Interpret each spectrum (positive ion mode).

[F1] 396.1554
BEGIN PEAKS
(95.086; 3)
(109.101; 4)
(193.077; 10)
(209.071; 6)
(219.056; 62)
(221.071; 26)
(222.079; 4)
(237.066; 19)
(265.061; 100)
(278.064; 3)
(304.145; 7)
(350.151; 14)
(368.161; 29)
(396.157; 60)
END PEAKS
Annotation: Ion C21H22N3O5+, likely [M+H]+ of C21H21N3O5; structure open. (p = 0.98). Retention 4.9 min.
Annotated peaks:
- m/z 396.157 C21H22N3O5+ precursor
- m/z 368.161 C20H22N3O4+ (CO lost)
- m/z 350.151 C20H20N3O3+ (CH2O2 lost)
- m/z 304.145 C19H18N3O+ (C2H4O4 lost)
- m/z 265.061 C15H9N2O3+
- m/z 237.066 C14H9N2O2+
- m/z 221.071 C14H9N2O+
- m/z 209.071 C13H9N2O+
- m/z 193.077 C13H9N2+
- m/z 109.101 C8H13+

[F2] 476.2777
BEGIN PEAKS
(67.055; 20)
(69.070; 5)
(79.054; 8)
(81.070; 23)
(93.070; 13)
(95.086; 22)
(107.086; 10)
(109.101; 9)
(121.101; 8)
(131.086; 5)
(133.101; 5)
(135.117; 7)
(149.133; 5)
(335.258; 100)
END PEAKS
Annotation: Lipid: LPE 18:3 (C23H42NO7P, [M+H]+). The chain is known only by its carbons and double bonds. Retention 4.9 min.
Annotated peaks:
- m/z 335.258 C21H35O3+
- m/z 149.133 C11H17+
- m/z 131.086 C10H11+
- m/z 109.101 C8H13+
- m/z 107.086 C8H11+
- m/z 95.086 C7H11+
- m/z 93.070 C7H9+
- m/z 81.070 C6H9+
- m/z 79.054 C6H7+
- m/z 69.070 C5H9+
- m/z 67.055 C5H7+

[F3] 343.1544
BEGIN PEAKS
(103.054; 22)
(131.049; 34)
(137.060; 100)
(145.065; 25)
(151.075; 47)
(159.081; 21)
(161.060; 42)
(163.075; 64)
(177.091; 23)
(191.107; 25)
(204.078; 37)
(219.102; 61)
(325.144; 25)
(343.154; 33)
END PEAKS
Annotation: Composition C20H23O5+; not identified further. (p = 1.00). Retention 4.9 min.
Annotated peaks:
- m/z 343.154 C20H23O5+ precursor
- m/z 325.144 C20H21O4+ (H2O lost)
- m/z 219.102 C13H15O3+
- m/z 204.078 C12H12O3+•
- m/z 191.107 C12H15O2+
- m/z 177.091 C11H13O2+
- m/z 163.075 C10H11O2+
- m/z 161.060 C10H9O2+
- m/z 159.081 C11H11O+
- m/z 151.075 C9H11O2+
- m/z 145.065 C10H9O+
- m/z 137.060 C8H9O2+
- m/z 131.049 C9H7O+
- m/z 103.054 C8H7+

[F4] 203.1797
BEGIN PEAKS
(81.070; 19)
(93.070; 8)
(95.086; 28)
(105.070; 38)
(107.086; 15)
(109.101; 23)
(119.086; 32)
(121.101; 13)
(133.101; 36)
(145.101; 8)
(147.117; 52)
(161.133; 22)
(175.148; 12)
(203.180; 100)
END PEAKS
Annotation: Composition C15H23+; not identified further. (p = 1.00). Retention 4.9 min.
Annotated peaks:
- m/z 203.180 C15H23+ precursor
- m/z 175.148 C13H19+ (C2H4 lost)
- m/z 161.133 C12H17+ (C3H6 lost)
- m/z 119.086 C9H11+ (C6H12 lost)
- m/z 109.101 C8H13+ (C7H10 lost)
- m/z 107.086 C8H11+ (C7H12 lost)
- m/z 105.070 C8H9+ (C7H14 lost)
- m/z 95.086 C7H11+
- m/z 93.070 C7H9+
- m/z 81.070 C6H9+

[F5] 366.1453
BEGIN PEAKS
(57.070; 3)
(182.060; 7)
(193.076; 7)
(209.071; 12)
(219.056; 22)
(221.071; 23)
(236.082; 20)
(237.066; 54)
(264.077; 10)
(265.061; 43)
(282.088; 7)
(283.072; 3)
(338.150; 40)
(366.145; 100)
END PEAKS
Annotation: Ion C20H20N3O4+, likely [M+H]+ of C20H19N3O4; structure open. (p = 0.76). Retention 4.9 min.
Annotated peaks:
- m/z 366.145 C20H20N3O4+ precursor
- m/z 338.150 C19H20N3O3+ (CO lost)
- m/z 283.072 C15H11N2O4+ (C5H9N lost)
- m/z 282.088 C15H12N3O3+ (C5H8O lost)
- m/z 265.061 C15H9N2O3+
- m/z 264.077 C15H10N3O2+
- m/z 237.066 C14H9N2O2+
- m/z 236.082 C14H10N3O+
- m/z 221.071 C14H9N2O+
- m/z 209.071 C13H9N2O+
- m/z 193.076 C13H9N2+
- m/z 182.060 C12H8NO+
- m/z 57.070 C4H9+
Possible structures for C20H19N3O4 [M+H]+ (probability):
- Cc1ccnc(N2C(=O)c3ccc(C(=O)NCC4CCCO4)cc3C2=O)c1 (0.06)
- O=C(NCC1CCCO1)c1cc(O)c2c3n(nc2c1)-c1ccccc1CO3 (in silico) (0.06)
- O=C(NCC1CCCO1)c1ccc2c3n(nc2c1)-c1c(O)cccc1CO3 (in silico) (0.05)
- O=C1C(=O)N(CC2CCCO2)C(c2cccnc2)C1=C(O)c1ccncc1 (0.04)
- none of these (0.79)

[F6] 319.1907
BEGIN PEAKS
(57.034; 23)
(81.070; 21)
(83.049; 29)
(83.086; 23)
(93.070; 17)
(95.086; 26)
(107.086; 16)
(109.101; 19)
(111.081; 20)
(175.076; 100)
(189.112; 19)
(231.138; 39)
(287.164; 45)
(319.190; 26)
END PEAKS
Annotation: Composition C19H27O4+; not identified further. (p = 1.00). Retention 4.9 min.
Annotated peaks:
- m/z 319.190 C19H27O4+ precursor
- m/z 287.164 C18H23O3+ (CH4O lost)
- m/z 231.138 C15H19O2+ (C4H8O2 lost)
- m/z 189.112 C9H17O4+
- m/z 175.076 C11H11O2+
- m/z 111.081 C7H11O+
- m/z 109.101 C8H13+
- m/z 107.086 C8H11+
- m/z 95.086 C7H11+
- m/z 93.070 C7H9+
- m/z 83.086 C6H11+
- m/z 83.049 C5H7O+
- m/z 81.070 C6H9+
- m/z 57.034 C3H5O+

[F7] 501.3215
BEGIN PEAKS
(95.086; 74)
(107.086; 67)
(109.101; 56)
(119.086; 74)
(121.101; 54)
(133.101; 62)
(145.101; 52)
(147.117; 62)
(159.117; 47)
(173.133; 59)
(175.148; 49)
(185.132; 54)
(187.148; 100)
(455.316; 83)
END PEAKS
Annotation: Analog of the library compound (CC1(C(=O)O)CCC2(C)CCC3(C)C(=C2C1)CC(=O)C1C2(C)CCC(=O)C(C)(C)C2CCC13C); mass difference +31.9898, +O2. Likely C30H44O6, observed as [M+H]+. The link is tentative. Retention 4.9 min.
Annotated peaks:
- m/z 455.316 C29H43O4+ (CH2O2 lost)
- m/z 187.148 C14H19+
- m/z 175.148 C13H19+
- m/z 173.133 C13H17+
- m/z 159.117 C12H15+
- m/z 119.086 C9H11+
- m/z 109.101 C8H13+
- m/z 107.086 C8H11+
- m/z 95.086 C7H11+

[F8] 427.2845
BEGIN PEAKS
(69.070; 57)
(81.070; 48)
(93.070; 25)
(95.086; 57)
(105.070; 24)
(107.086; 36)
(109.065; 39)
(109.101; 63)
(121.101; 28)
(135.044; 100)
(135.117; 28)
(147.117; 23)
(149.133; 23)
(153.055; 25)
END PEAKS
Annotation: Tentative composition C27H39O4+. (p = 0.77). Retention 4.9 min.
Annotated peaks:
- m/z 153.055 C8H9O3+
- m/z 149.133 C11H17+
- m/z 135.044 C8H7O2+
- m/z 109.101 C8H13+
- m/z 109.065 C7H9O+
- m/z 107.086 C8H11+
- m/z 105.070 C8H9+
- m/z 95.086 C7H11+
- m/z 93.070 C7H9+
- m/z 81.070 C6H9+
- m/z 69.070 C5H9+

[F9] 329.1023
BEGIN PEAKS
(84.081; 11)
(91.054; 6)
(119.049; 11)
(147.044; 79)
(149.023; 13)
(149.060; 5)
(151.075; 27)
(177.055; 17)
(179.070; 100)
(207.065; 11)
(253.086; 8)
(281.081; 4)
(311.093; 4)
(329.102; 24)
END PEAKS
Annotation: Formula only (level 4): ion C18H17O6+; adduct uncertain. Retention 4.9 min.
Annotated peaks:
- m/z 329.102 C18H17O6+ precursor
- m/z 281.081 C17H13O4+ (CH4O2 lost)
- m/z 253.086 C16H13O3+ (C2H4O3 lost)
- m/z 207.065 C11H11O4+
- m/z 179.070 C10H11O3+
- m/z 177.055 C10H9O3+
- m/z 151.075 C9H11O2+
- m/z 149.060 C9H9O2+
- m/z 149.023 C8H5O3+
- m/z 147.044 C9H7O2+
- m/z 119.049 C8H7O+
- m/z 91.054 C7H7+

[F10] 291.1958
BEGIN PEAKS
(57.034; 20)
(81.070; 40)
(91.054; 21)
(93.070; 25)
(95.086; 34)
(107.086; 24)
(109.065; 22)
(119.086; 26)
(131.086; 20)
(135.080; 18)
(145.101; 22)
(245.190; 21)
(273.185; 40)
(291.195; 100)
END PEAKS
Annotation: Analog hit: FA 18:3;O2 | [M+H-H2O]+ | delta -2.0157 | -H2. Ion formula C18H27O3+. The formula is firmer than the structure. Retention 4.9 min.
Annotated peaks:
- m/z 291.195 C18H27O3+ precursor
- m/z 273.185 C18H25O2+ (H2O lost)
- m/z 135.080 C9H11O+
- m/z 131.086 C10H11+
- m/z 119.086 C9H11+
- m/z 109.065 C7H9O+
- m/z 107.086 C8H11+
- m/z 95.086 C7H11+
- m/z 93.070 C7H9+
- m/z 91.054 C7H7+
- m/z 81.070 C6H9+
- m/z 57.034 C3H5O+

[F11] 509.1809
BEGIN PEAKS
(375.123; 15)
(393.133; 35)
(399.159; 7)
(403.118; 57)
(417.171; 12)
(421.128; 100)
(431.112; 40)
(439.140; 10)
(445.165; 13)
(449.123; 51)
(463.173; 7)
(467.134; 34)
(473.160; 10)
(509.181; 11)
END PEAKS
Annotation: Tentative composition C28H29O9+. (p = 0.87). Retention 4.9 min.
Annotated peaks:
- m/z 509.181 C28H29O9+ precursor
- m/z 473.160 C28H25O7+ (2 H2O lost)
- m/z 467.134 C25H23O9+ (C3H6 lost)
- m/z 449.123 C25H21O8+ (C3H8O lost)
- m/z 445.165 C27H25O6+ (CH2O2 + H2O lost)
- m/z 439.140 C24H23O8+ (C4H6O lost)
- m/z 431.112 C25H19O7+ (C3H10O2 lost)
- m/z 421.128 C24H21O7+ (C4H8O2 lost)
- m/z 417.171 C26H25O5+ (C2H4O4 lost)
- m/z 403.118 C24H19O6+
- m/z 399.159 C26H23O4+
- m/z 393.133 C23H21O6+
- m/z 375.123 C23H19O5+

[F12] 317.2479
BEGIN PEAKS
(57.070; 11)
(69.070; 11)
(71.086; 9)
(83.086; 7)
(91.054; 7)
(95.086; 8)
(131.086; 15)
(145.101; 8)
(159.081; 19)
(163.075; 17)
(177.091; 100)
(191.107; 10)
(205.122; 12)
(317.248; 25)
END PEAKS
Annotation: Composition C21H33O2+; not identified further. (p = 1.00). Retention 4.9 min.
Annotated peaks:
- m/z 317.248 C21H33O2+ precursor
- m/z 205.122 C13H17O2+
- m/z 191.107 C12H15O2+
- m/z 177.091 C11H13O2+
- m/z 163.075 C10H11O2+
- m/z 159.081 C11H11O+
- m/z 131.086 C10H11+
- m/z 95.086 C7H11+
- m/z 91.054 C7H7+
- m/z 83.086 C6H11+
- m/z 71.086 C5H11+
- m/z 69.070 C5H9+
- m/z 57.070 C4H9+

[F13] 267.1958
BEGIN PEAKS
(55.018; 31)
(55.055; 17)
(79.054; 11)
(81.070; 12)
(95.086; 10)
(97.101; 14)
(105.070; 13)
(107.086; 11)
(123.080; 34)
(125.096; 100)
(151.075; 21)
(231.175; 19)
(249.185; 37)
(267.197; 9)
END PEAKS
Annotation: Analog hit: FA 18:2;O3 | [M+H-2H2O]+ | delta -26.0157 | -C2H2. Ion formula C16H27O3+. The formula is firmer than the structure. Retention 5.0 min.
Annotated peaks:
- m/z 267.197 C16H27O3+ precursor
- m/z 249.185 C16H25O2+ (H2O lost)
- m/z 231.175 C16H23O+ (2 H2O lost)
- m/z 125.096 C8H13O+
- m/z 123.080 C8H11O+
- m/z 107.086 C8H11+
- m/z 105.070 C8H9+
- m/z 97.101 C7H13+
- m/z 95.086 C7H11+
- m/z 81.070 C6H9+
- m/z 79.054 C6H7+
- m/z 55.055 C4H7+
- m/z 55.018 C3H3O+

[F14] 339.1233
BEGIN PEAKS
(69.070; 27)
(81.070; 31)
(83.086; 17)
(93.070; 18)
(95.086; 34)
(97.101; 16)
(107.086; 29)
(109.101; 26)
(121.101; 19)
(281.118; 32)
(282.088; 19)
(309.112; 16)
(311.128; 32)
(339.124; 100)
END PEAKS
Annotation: Tentative composition C20H19O5+. (p = 0.90). Retention 5.0 min.
Annotated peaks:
- m/z 339.124 C20H19O5+ precursor
- m/z 311.128 C19H19O4+ (CO lost)
- m/z 309.112 C19H17O4+ (CH2O lost)
- m/z 282.088 C17H14O4+•
- m/z 281.118 C18H17O3+ (C2H2O2 lost)
- m/z 109.101 C8H13+
- m/z 107.086 C8H11+
- m/z 95.086 C7H11+
- m/z 93.070 C7H9+
- m/z 83.086 C6H11+
- m/z 81.070 C6H9+
- m/z 69.070 C5H9+

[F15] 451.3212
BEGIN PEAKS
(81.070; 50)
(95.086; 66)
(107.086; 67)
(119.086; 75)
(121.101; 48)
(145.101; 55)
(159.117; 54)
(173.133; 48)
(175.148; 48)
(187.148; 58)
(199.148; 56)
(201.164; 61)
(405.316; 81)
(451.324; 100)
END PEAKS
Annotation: C30H42O3, [M+H]+: Dysolenticin B or an isomer (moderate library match). CC(C)=CC1C=C(C2CCC3(C)C4=CCC5C(C)(C)C(=O)CCC5(C)C4CCC23C)C(=O)O1. Compound class: Lipids and lipid-like molecules / Prenol lipids. Retention 5.0 min.
Annotated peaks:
- m/z 451.324 C30H43O3+ precursor
- m/z 405.316 C29H41O+ (CH2O2 lost)
- m/z 201.164 C15H21+
- m/z 199.148 C15H19+
- m/z 187.148 C14H19+
- m/z 175.148 C13H19+
- m/z 173.133 C13H17+
- m/z 159.117 C12H15+
- m/z 119.086 C9H11+
- m/z 107.086 C8H11+

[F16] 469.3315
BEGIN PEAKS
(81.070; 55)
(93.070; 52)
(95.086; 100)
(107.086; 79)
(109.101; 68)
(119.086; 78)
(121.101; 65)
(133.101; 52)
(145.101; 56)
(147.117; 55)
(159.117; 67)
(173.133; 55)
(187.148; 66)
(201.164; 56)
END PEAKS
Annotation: Ion C30H45O4+, likely [M+H]+ of C30H44O4; structure open. Class: Prenol lipids. (p = 0.80). Retention 5.0 min.
Annotated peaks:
- m/z 201.164 C15H21+
- m/z 187.148 C14H19+
- m/z 173.133 C13H17+
- m/z 159.117 C12H15+
- m/z 119.086 C9H11+
- m/z 109.101 C8H13+
- m/z 107.086 C8H11+
- m/z 95.086 C7H11+
- m/z 93.070 C7H9+
- m/z 81.070 C6H9+
Possible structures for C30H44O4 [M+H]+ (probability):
- CC1(C(=O)O)CCC2(C)CCC3(C)C(=C2C1)CC(=O)C1C2(C)CCC(=O)C(C)(C)C2CCC13C (0.07)
- CC1(C)CCC23CCC4(C)C(CCC5C6(C)CC(=O)C(=O)C(C)(C)C6CCC54C)C2C1OC3=O (0.03)
- none of these (0.90)

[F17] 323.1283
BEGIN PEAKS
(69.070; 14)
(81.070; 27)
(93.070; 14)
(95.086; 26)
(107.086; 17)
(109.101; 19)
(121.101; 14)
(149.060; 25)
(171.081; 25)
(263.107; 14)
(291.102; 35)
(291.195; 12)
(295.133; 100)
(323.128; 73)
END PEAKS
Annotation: Composition C20H19O4+; not identified further. (p = 0.95). Retention 5.0 min.
Annotated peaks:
- m/z 323.128 C20H19O4+ precursor
- m/z 295.133 C19H19O3+ (CO lost)
- m/z 291.102 C19H15O3+ (CH4O lost)
- m/z 263.107 C18H15O2+ (C2H4O2 lost)
- m/z 171.081 C12H11O+
- m/z 149.060 C9H9O2+
- m/z 109.101 C8H13+
- m/z 107.086 C8H11+
- m/z 95.086 C7H11+
- m/z 93.070 C7H9+
- m/z 81.070 C6H9+
- m/z 69.070 C5H9+

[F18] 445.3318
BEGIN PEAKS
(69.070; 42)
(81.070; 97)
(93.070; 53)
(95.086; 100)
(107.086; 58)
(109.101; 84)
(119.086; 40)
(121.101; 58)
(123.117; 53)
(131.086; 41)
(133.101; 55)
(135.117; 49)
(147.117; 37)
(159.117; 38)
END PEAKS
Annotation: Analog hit: Ergosterol peroxide | CC(C)C(C)C=CC(C)C1CCC2C1(C)CCC1C23C=CC2(CC(O)CCC12C)OO3 | [M+H]+ | delta +15.9949 | +O. Formula C28H44O4, [M+H]+. The scaffold is a hypothesis. Retention 5.0 min.
Annotated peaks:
- m/z 159.117 C12H15+
- m/z 131.086 C10H11+
- m/z 123.117 C9H15+
- m/z 119.086 C9H11+
- m/z 109.101 C8H13+
- m/z 107.086 C8H11+
- m/z 95.086 C7H11+
- m/z 93.070 C7H9+
- m/z 81.070 C6H9+
- m/z 69.070 C5H9+

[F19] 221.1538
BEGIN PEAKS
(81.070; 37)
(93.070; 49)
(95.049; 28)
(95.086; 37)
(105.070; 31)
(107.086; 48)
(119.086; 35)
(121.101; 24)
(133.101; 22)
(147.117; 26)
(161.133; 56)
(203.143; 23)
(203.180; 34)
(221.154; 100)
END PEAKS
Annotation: Composition C14H21O2+; not identified further. (p = 1.00). Retention 5.0 min.
Annotated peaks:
- m/z 221.154 C14H21O2+ precursor
- m/z 203.143 C14H19O+ (H2O lost)
- m/z 161.133 C12H17+ (C2H4O2 lost)
- m/z 119.086 C9H11+
- m/z 107.086 C8H11+
- m/z 105.070 C8H9+
- m/z 95.086 C7H11+
- m/z 95.049 C6H7O+
- m/z 93.070 C7H9+
- m/z 81.070 C6H9+

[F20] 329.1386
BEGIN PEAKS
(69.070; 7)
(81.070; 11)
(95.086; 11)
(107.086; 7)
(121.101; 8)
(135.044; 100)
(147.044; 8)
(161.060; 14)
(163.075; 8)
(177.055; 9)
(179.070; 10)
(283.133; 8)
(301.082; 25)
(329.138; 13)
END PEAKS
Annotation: Composition C19H21O5+; not identified further. (p = 0.99). Retention 5.0 min.
Annotated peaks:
- m/z 329.138 C19H21O5+ precursor
- m/z 283.133 C18H19O3+ (CH2O2 lost)
- m/z 179.070 C10H11O3+
- m/z 177.055 C10H9O3+
- m/z 163.075 C10H11O2+
- m/z 161.060 C10H9O2+
- m/z 147.044 C9H7O2+
- m/z 135.044 C8H7O2+
- m/z 107.086 C8H11+
- m/z 95.086 C7H11+
- m/z 81.070 C6H9+
- m/z 69.070 C5H9+

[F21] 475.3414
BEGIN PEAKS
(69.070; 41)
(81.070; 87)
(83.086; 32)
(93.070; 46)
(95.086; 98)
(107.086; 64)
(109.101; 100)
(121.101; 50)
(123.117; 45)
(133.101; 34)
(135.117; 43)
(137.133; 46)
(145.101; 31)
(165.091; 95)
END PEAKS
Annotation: Tentative composition C29H47O5+. (p = 0.84). Retention 5.0 min.
Annotated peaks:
- m/z 165.091 C10H13O2+
- m/z 137.133 C10H17+
- m/z 123.117 C9H15+
- m/z 109.101 C8H13+
- m/z 107.086 C8H11+
- m/z 95.086 C7H11+
- m/z 93.070 C7H9+
- m/z 83.086 C6H11+
- m/z 81.070 C6H9+
- m/z 69.070 C5H9+

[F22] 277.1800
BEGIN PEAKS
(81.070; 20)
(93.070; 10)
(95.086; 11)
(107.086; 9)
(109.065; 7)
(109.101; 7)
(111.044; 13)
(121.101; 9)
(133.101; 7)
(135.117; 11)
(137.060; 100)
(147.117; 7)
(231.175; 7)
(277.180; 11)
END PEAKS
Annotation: Composition C17H25O3+; not identified further. (p = 1.00). Retention 5.0 min.
Annotated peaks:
- m/z 277.180 C17H25O3+ precursor
- m/z 231.175 C16H23O+ (CH2O2 lost)
- m/z 137.060 C8H9O2+
- m/z 111.044 C6H7O2+
- m/z 109.101 C8H13+
- m/z 109.065 C7H9O+
- m/z 107.086 C8H11+
- m/z 95.086 C7H11+
- m/z 93.070 C7H9+
- m/z 81.070 C6H9+

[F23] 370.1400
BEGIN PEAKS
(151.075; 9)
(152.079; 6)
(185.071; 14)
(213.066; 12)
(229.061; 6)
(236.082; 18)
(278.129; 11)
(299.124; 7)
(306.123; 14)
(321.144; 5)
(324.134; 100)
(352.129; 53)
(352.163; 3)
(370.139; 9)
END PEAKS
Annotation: Ion C19H20N3O5+, likely [M+H]+ of C19H19N3O5; structure open. (p = 0.96). Retention 5.1 min.
Annotated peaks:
- m/z 370.139 C19H20N3O5+ precursor
- m/z 352.129 C19H18N3O4+ (H2O lost)
- m/z 324.134 C18H18N3O3+ (CH2O2 lost)
- m/z 306.123 C18H16N3O2+ (CH2O2 + H2O lost)
- m/z 278.129 C17H16N3O+ (C2H4O4 lost)
- m/z 236.082 C14H10N3O+
- m/z 229.061 C12H9N2O3+
- m/z 213.066 C12H9N2O2+
- m/z 185.071 C11H9N2O+
- m/z 151.075 C9H11O2+

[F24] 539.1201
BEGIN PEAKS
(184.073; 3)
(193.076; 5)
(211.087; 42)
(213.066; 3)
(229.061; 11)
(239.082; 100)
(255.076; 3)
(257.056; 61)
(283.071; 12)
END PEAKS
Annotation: No confident match or formula. Retention 5.1 min.

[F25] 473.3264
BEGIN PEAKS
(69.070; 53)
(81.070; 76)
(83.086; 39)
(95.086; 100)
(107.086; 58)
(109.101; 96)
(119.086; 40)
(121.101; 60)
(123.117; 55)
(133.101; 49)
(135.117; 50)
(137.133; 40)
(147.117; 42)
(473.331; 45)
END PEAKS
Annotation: Composition C29H45O5+; not identified further. (p = 0.99). Retention 5.1 min.
Annotated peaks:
- m/z 473.331 C29H45O5+ precursor
- m/z 137.133 C10H17+
- m/z 123.117 C9H15+
- m/z 119.086 C9H11+
- m/z 109.101 C8H13+
- m/z 107.086 C8H11+
- m/z 95.086 C7H11+
- m/z 83.086 C6H11+
- m/z 81.070 C6H9+
- m/z 69.070 C5H9+

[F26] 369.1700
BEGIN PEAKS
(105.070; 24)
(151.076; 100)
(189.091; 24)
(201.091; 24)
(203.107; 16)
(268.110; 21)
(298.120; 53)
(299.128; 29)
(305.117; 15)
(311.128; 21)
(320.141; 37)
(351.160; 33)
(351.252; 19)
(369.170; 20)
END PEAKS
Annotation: Putatively eudesmin (C22H26O6, [M+H-H2O]+): COc1ccc(C2OCC3C(c4ccc(OC)c(OC)c4)OCC23)cc1OC. (Lignans, neolignans and related compounds / Furanoid lignans). Retention 5.1 min.
Annotated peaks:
- m/z 369.170 C22H25O5+ precursor
- m/z 351.160 C22H23O4+ (H2O lost)
- m/z 320.141 C21H20O3+•
- m/z 311.128 C19H19O4+ (C3H6O lost)
- m/z 305.117 C20H17O3+ (C2H8O2 lost)
- m/z 299.128 C18H19O4+ (C4H6O lost)
- m/z 298.120 C18H18O4+•
- m/z 268.110 C17H16O3+•
- m/z 203.107 C13H15O2+
- m/z 201.091 C13H13O2+
- m/z 189.091 C12H13O2+
- m/z 151.076 C9H11O2+

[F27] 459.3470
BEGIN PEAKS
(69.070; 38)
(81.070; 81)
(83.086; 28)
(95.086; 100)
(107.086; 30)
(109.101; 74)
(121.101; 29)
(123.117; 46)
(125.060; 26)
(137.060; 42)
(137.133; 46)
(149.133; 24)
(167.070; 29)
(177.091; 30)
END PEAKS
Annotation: Composition C29H47O4+; not identified further. Class: Prenol lipids. (p = 0.99). Retention 5.1 min.
Annotated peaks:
- m/z 177.091 C11H13O2+
- m/z 167.070 C9H11O3+
- m/z 149.133 C11H17+
- m/z 137.133 C10H17+
- m/z 137.060 C8H9O2+
- m/z 125.060 C7H9O2+
- m/z 123.117 C9H15+
- m/z 109.101 C8H13+
- m/z 107.086 C8H11+
- m/z 95.086 C7H11+
- m/z 83.086 C6H11+
- m/z 81.070 C6H9+
- m/z 69.070 C5H9+

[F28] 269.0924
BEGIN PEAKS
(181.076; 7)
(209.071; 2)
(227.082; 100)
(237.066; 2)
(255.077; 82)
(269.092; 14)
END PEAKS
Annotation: Composition C15H13N2O3+; not identified further. Class: Harmala alkaloids. (p = 1.00). Retention 5.1 min.
Annotated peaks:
- m/z 269.092 C15H13N2O3+ precursor
- m/z 255.077 C14H11N2O3+ (CH2 lost)
- m/z 227.082 C13H11N2O2+ (C2H2O lost)
- m/z 181.076 C12H9N2+ (C3H4O3 lost)

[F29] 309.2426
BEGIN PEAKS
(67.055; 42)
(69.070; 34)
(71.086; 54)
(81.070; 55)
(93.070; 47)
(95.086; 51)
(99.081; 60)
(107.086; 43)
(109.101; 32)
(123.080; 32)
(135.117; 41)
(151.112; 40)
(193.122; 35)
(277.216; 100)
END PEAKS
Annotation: Composition C19H33O3+; not identified further. (p = 1.00). Retention 5.1 min.
Annotated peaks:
- m/z 277.216 C18H29O2+ (CH4O lost)
- m/z 193.122 C12H17O2+
- m/z 151.112 C10H15O+
- m/z 123.080 C8H11O+
- m/z 109.101 C8H13+
- m/z 107.086 C8H11+
- m/z 99.081 C6H11O+
- m/z 95.086 C7H11+
- m/z 93.070 C7H9+
- m/z 81.070 C6H9+
- m/z 71.086 C5H11+
- m/z 69.070 C5H9+
- m/z 67.055 C5H7+

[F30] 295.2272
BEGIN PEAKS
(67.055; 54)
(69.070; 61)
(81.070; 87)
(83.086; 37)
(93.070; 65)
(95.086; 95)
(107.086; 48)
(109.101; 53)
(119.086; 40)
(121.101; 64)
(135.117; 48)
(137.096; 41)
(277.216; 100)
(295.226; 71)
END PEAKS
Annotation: Composition C18H31O3+; not identified further. (p = 1.00). Retention 5.1 min.
Annotated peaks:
- m/z 295.226 C18H31O3+ precursor
- m/z 277.216 C18H29O2+ (H2O lost)
- m/z 137.096 C9H13O+
- m/z 119.086 C9H11+
- m/z 109.101 C8H13+
- m/z 107.086 C8H11+
- m/z 95.086 C7H11+
- m/z 93.070 C7H9+
- m/z 83.086 C6H11+
- m/z 81.070 C6H9+
- m/z 69.070 C5H9+
- m/z 67.055 C5H7+

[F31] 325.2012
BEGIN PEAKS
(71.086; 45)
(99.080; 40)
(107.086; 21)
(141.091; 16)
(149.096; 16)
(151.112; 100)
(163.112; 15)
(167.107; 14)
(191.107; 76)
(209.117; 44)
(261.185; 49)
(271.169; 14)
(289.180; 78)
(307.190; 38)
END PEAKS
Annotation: Composition C18H29O5+; not identified further. (p = 0.99). Retention 5.1 min.
Annotated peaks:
- m/z 307.190 C18H27O4+ (H2O lost)
- m/z 289.180 C18H25O3+ (2 H2O lost)
- m/z 271.169 C18H23O2+ (3 H2O lost)
- m/z 261.185 C17H25O2+ (CH2O2 + H2O lost)
- m/z 209.117 C12H17O3+
- m/z 191.107 C12H15O2+
- m/z 167.107 C10H15O2+
- m/z 163.112 C11H15O+
- m/z 151.112 C10H15O+
- m/z 149.096 C10H13O+
- m/z 141.091 C8H13O2+
- m/z 107.086 C8H11+
- m/z 99.080 C6H11O+
- m/z 71.086 C5H11+

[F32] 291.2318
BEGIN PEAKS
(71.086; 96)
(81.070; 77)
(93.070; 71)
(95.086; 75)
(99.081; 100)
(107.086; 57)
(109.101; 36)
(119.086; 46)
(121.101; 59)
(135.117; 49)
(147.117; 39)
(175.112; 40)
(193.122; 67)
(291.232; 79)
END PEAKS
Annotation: Composition C19H31O2+; not identified further. (p = 0.99). Retention 5.1 min.
Annotated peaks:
- m/z 291.232 C19H31O2+ precursor
- m/z 193.122 C12H17O2+ (C7H14 lost)
- m/z 175.112 C12H15O+
- m/z 119.086 C9H11+
- m/z 109.101 C8H13+
- m/z 107.086 C8H11+
- m/z 99.081 C6H11O+
- m/z 95.086 C7H11+
- m/z 93.070 C7H9+
- m/z 81.070 C6H9+
- m/z 71.086 C5H11+

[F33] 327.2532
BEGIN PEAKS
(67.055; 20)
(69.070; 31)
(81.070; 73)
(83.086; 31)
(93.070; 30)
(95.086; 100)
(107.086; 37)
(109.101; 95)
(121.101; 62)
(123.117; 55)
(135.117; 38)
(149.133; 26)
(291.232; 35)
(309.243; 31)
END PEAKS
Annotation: Ion C19H35O4+, likely [M+H]+ of C19H34O4; structure open. (p = 0.79). Retention 5.2 min.
Annotated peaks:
- m/z 309.243 C19H33O3+ (H2O lost)
- m/z 291.232 C19H31O2+ (2 H2O lost)
- m/z 149.133 C11H17+
- m/z 123.117 C9H15+
- m/z 109.101 C8H13+
- m/z 107.086 C8H11+
- m/z 95.086 C7H11+
- m/z 93.070 C7H9+
- m/z 83.086 C6H11+
- m/z 81.070 C6H9+
- m/z 69.070 C5H9+
- m/z 67.055 C5H7+

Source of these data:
Source given for the study: environmental samples
Instrument: Q Exactive
Sample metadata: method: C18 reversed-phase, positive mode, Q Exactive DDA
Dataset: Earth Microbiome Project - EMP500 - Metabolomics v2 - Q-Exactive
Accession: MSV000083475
